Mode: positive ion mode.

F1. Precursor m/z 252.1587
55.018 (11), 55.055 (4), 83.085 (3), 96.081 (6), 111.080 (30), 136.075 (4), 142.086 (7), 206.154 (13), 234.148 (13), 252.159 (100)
Likely formula C14H21NO3 ([M+H]+, ion C14H22NO3+). Estimated probability 0.82. Elutes at 255 s.
Peaks:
  55.018: C3H3O+
  55.055: C4H7+
  83.085: C6H11+
  96.081: C6H10N+
  111.080: C7H11O+
  136.075: C8H10NO+
  142.086: C7H12NO2+
  206.154: C13H20NO+ loss of CH2O2
  234.148: C14H20NO2+ loss of H2O
  252.159: C14H22NO3+ precursor

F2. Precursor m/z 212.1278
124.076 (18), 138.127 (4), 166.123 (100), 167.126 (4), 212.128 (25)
Likely formula C11H17NO3 ([M+H]+, ion C11H18NO3+). Likely class: Carboxylic acids and derivatives. Estimated probability 0.96. Elutes at 199 s.
Peaks:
  124.076: C7H10NO+ loss of C4H8O2
  138.127: C9H16N+ loss of C2H2O3
  166.123: C10H16NO+ loss of CH2O2
  212.128: C11H18NO3+ precursor

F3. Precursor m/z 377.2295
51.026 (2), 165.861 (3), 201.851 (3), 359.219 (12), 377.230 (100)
Ion formula C20H34NaO5+; adduct and structure open. Estimated probability 0.96. Elutes at 265 s.
Peaks:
  359.219: C20H32NaO4+ loss of H2O
  377.230: C20H34NaO5+ precursor

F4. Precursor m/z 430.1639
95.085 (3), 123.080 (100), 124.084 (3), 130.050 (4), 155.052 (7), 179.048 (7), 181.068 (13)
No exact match. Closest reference: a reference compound, O=C(O)CNC(=O)C(CS)NC(=O)CCC(NCc1ccco1)C(=O)O ([M+H]+ 388.1173), shifted by +42.0470 (+C3H6). Likely C18H27N3O7S, observed as [M+H]+. The scaffold is a hypothesis. Elutes at 198 s.
Peaks:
  95.085: C7H11+
  123.080: C8H11O+
  130.050: C5H8NO3+
  155.052: C8H11OS+
  181.068: C10H13OS+

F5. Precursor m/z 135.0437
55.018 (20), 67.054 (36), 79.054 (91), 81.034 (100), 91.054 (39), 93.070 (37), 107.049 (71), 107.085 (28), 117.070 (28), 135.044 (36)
Ion formula C8H7O2+; adduct and structure open. Estimated probability 1.00. Elutes at 197 s.
Peaks:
  55.018: C3H3O+ loss of C5H4O
  79.054: C6H7+ loss of C2O2
  81.034: C5H5O+ loss of C3H2O
  91.054: C7H7+ loss of CO2
  107.049: C7H7O+ loss of CO
  135.044: C8H7O2+ precursor

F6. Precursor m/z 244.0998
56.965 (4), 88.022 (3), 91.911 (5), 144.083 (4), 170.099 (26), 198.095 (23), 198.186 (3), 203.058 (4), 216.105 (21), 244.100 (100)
Likely formula C11H17NO3S ([M+H]+, ion C11H18NO3S+). Estimated probability 0.74. Elutes at 190 s.
Peaks:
  88.022: C3H6NS+
  144.083: C7H14NS+
  170.099: C9H16NS+ loss of C2H2O3
  198.095: C10H16NOS+ loss of CH2O2
  216.105: C10H18NO2S+ loss of CO
  244.100: C11H18NO3S+ precursor

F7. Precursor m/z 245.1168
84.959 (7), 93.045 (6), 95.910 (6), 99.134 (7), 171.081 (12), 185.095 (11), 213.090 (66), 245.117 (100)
Ion formula C15H17O3+; adduct and structure open. Estimated probability 1.00. Elutes at 241 s.
Peaks:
  171.081: C12H11O+ loss of C3H6O2
  185.095: C13H13O+ loss of C2H4O2
  213.090: C14H13O2+ loss of CH4O
  245.117: C15H17O3+ precursor

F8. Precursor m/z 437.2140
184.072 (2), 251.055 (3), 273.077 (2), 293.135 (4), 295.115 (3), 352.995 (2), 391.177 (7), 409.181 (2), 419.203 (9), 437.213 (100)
Ion formula C21H34NaO8+; adduct and structure open. Estimated probability 0.91. Elutes at 264 s.
Peaks:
  184.072: C9H12O4+•
  293.135: C14H22NaO5+
  295.115: C13H20NaO6+
  409.181: C19H30NaO8+ loss of C2H4
  419.203: C21H32NaO7+ loss of H2O
  437.213: C21H34NaO8+ precursor

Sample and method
Species: Mus musculus
Instrument: Q Exactive
Preparation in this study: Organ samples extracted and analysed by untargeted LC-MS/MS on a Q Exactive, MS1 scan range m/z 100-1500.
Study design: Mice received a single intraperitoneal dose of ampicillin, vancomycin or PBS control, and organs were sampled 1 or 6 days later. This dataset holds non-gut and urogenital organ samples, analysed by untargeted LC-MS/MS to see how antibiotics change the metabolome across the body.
Material: thymus
Sex: female
Title: ABX 3D Mouse Plates 22-28
